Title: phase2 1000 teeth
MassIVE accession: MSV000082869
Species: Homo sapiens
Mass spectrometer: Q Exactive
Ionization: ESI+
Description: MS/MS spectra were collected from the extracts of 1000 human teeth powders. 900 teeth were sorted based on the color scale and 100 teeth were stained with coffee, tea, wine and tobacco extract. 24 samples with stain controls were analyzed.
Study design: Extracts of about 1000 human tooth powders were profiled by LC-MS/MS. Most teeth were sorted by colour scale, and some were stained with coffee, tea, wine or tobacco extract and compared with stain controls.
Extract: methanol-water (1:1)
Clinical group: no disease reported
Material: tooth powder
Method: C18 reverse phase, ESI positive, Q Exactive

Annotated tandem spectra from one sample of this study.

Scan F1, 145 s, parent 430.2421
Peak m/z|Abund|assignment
430.2421|33|C21H36NO8+ (precursor)
242.1379|4|C12H20NO4+ (C9H16O4 lost)
216.1225|100|C10H18NO4+
176.0912|4|
159.0647|26|C7H11O4+
123.1164|23|C9H15+
115.0386|10|C5H7O3+
102.0910|7|C5H12NO+
99.0437|5|C5H7O2+
84.0806|6|C5H10N+
81.0698|7|C6H9+
ID: Composition C21H36NO8+; not identified further.

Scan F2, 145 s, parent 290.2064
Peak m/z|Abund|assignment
290.2065|9|C13H28N3O4+ (precursor)
273.1799|80|C13H25N2O4+ (NH3 lost)
255.1694|15|C13H23N2O3+ (H2O + NH3 lost)
247.2008|3|
229.1903|13|C12H25N2O2+ (CH3NO2 lost)
229.1539|9|C11H21N2O3+ (C2H7NO lost)
228.1700|100|C11H22N3O2+ (C2H6O2 lost)
212.1639|4|
211.1434|7|C11H19N2O2+ (C2H9NO2 lost)
202.1906|3|
185.1642|23|C10H21N2O+ (C3H7NO3 lost)
183.1486|3|
168.1378|97|C10H18NO+ (C3H10N2O3 lost)
151.1112|4|C10H15O+ (C3H13N3O3 lost)
142.1587|3|
140.1429|3|
126.1273|6|C8H16N+ (C5H12N2O4 lost)
126.0909|9|C7H12NO+ (C6H16N2O3 lost)
112.1117|4|
112.0753|12|C6H10NO+ (C7H18N2O3 lost)
98.0961|18|C6H12N+ (C7H16N2O4 lost)
88.0391|2|
83.0490|3|
ID: Composition C13H28N3O4+; not identified further.

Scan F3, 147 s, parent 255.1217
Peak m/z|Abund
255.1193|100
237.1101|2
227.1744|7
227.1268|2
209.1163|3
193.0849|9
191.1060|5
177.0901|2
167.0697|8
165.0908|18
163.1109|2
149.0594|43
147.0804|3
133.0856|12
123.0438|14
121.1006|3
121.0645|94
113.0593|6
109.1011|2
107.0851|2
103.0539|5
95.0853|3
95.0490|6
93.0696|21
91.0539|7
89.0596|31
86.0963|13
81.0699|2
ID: No annotation.

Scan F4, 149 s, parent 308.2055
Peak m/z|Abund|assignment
290.1363|3|
273.1324|10|
272.1278|6|
263.1482|9|C12H23O6+ (C2H7N lost)
260.1273|3|
220.1314|18|
220.0965|35|
216.0659|6|
207.1247|3|
202.0849|3|
200.1063|7|
199.0967|14|
188.0705|3|
173.0805|3|
157.0853|4|
157.0493|3|
143.0694|3|
141.0909|3|
133.0857|3|
127.0749|11|C7H11O2+ (C7H19NO4 lost)
122.0596|11|C7H8NO+ (C7H22O5 lost)
117.0542|3|
117.0113|8|
115.0750|2|
113.0594|100|C6H9O2+ (C8H21NO4 lost)
99.0437|2|
89.0597|7|C4H9O2+
87.0441|4|
ID: Composition C14H30NO6+; not identified further. This ion alone may not settle the call.

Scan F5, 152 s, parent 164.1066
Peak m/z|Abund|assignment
164.1067|36|C10H14NO+ (precursor)
147.0801|12|C10H11O+ (NH3 lost)
121.1009|100|C9H13+ (HNCO lost)
119.0852|2|
105.0696|4|C8H9+ (C2H5NO lost)
ID: Composition C10H14NO+; not identified further. Class: Benzene and substituted derivatives.

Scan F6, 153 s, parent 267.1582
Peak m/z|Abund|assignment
267.1584|33|C15H23O4+ (precursor)
205.1218|4|C13H17O2+ (C2H6O2 lost)
161.0958|24|C11H13O+ (C4H10O3 lost)
135.0801|100|C9H11O+ (C6H12O3 lost)
133.0856|57|
133.0647|10|C9H9O+ (C6H14O3 lost)
121.0646|3|
107.0489|12|C7H7O+ (C8H16O3 lost)
105.0696|4|
89.0596|83|
ID: Composition C15H23O4+; not identified further.

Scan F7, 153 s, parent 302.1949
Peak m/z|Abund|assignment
267.1583|100|C15H23O4+ (H2O + NH3 lost)
256.0809|2|
205.1225|3|
186.0757|6|C8H12NO4+ (C7H16O lost)
179.1066|2|
161.0959|11|C11H13O+ (C4H15NO4 lost)
135.0801|36|C9H11O+ (C6H17NO4 lost)
133.0856|39|C6H13O3+ (C9H15NO2 lost)
133.0648|4|
113.0593|2|
107.0489|2|
89.0595|28|C4H9O2+
ID: Likely formula C15H24O5 ([M+NH4]+, ion C15H28NO5+).

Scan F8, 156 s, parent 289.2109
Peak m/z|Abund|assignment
227.1749|100|C12H23N2O2+ (C2H6O2 lost)
185.1643|37|C10H21N2O+ (C4H8O3 lost)
168.1379|4|C10H18NO+ (C4H11NO3 lost)
142.1586|2|
133.0855|10|
123.0800|5|C8H11O+ (C6H18N2O3 lost)
113.0594|4|C6H9O2+ (C8H20N2O2 lost)
95.0852|3|
89.0595|11|
ID: Likely formula C14H28N2O4 ([M+H]+, ion C14H29N2O4+).
Ranked candidates for C14H28N2O4 [M+H]+: 0.13 CC(=O)NCCCCCCCCCNC(=O)OCCO (in silico); 0.87 something else

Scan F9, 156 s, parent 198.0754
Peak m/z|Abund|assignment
198.0754|46|C9H12NO4+ (precursor)
180.0650|20|C9H10NO3+ (H2O lost)
174.9722|4|
156.1015|4|
152.0687|2|
152.0338|85|C7H6NO3+ (C2H6O lost)
142.0856|3|
136.0750|3|
128.0703|100|C6H10NO2+ (C3H2O2 lost)
124.0390|13|C6H6NO2+ (C3H6O2 lost)
108.0804|3|
108.0442|15|C6H6NO+ (C3H6O3 lost)
100.0391|24|C4H6NO2+ (C5H6O2 lost)
97.1008|5|
84.0443|73|C4H6NO+ (C5H6O3 lost)
80.0492|7|C5H6N+ (C4H6O4 lost)
ID: Composition C9H12NO4+; not identified further.

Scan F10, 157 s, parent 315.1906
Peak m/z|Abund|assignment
271.1644|9|C13H23N2O4+ (C2H4O lost)
253.1540|100|C13H21N2O3+ (C2H6O2 lost)
227.1750|19|C12H23N2O2+ (C3H4O3 lost)
210.1484|15|C12H20NO2+ (C3H7NO3 lost)
168.1380|7|C10H18NO+ (C5H9NO4 lost)
166.1587|4|C11H20N+ (C4H7NO5 lost)
154.0859|2|
140.0703|4|
125.1322|18|C9H17+ (C6H10N2O5 lost)
112.0754|2|
97.1010|3|
86.0235|18|C3H4NO2+
83.0855|12|C6H11+
ID: Likely formula C15H26N2O5 ([M+H]+, ion C15H27N2O5+).

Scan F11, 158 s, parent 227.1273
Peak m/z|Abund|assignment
227.1269|2|C12H19O4+ (precursor)
209.1168|11|C12H17O3+ (H2O lost)
195.1010|9|C11H15O3+ (CH4O lost)
181.1218|13|C11H17O2+ (CH2O2 lost)
177.0906|3|
167.1063|23|C10H15O2+ (C2H4O2 lost)
153.1270|3|
149.0958|26|C10H13O+ (C2H6O3 lost)
139.1114|25|C9H15O+ (C3H4O3 lost)
125.0958|9|C8H13O+ (C4H6O3 lost)
123.1164|6|C9H15+ (C3H4O4 lost)
123.0801|14|C8H11O+ (C4H8O3 lost)
121.1009|65|C9H13+ (C3H6O4 lost)
111.1165|3|
109.0644|2|
107.0853|6|C8H11+ (C4H8O4 lost)
95.0853|6|C7H11+ (C5H8O4 lost)
93.0697|12|C7H9+ (C5H10O4 lost)
85.0647|100|C5H9O+ (C7H10O3 lost)
81.0699|2|
ID: Composition C12H19O4+; not identified further.

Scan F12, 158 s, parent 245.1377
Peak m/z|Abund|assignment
227.1274|42|C12H19O4+ (H2O lost)
209.1168|30|C12H17O3+ (2 H2O lost)
199.1323|8|C11H19O3+ (CH2O2 lost)
195.1011|35|C11H15O3+ (CH6O2 lost)
185.1644|3|
185.0801|3|
181.1218|21|C11H17O2+ (CH2O2 + H2O lost)
177.0907|4|C11H13O2+ (CH8O3 lost)
167.1063|38|C10H15O2+ (C2H6O3 lost)
153.1268|3|
149.0958|27|C10H13O+ (C2H8O4 lost)
139.1114|41|C9H15O+ (C3H6O4 lost)
125.0958|6|C8H13O+ (C4H8O4 lost)
125.0594|4|
123.1165|11|C9H15+ (C3H6O5 lost)
123.0801|16|C8H11O+ (C4H10O4 lost)
121.1009|60|C9H13+ (C3H8O5 lost)
111.1165|4|C8H15+ (C4H6O5 lost)
109.0645|2|
107.0853|5|C8H11+ (C4H10O5 lost)
95.0853|4|C7H11+ (C5H10O5 lost)
93.0697|7|C7H9+ (C5H12O5 lost)
85.0647|100|C5H9O+ (C7H12O4 lost)
ID: Likely formula C12H20O5 ([M+H]+, ion C12H21O5+).
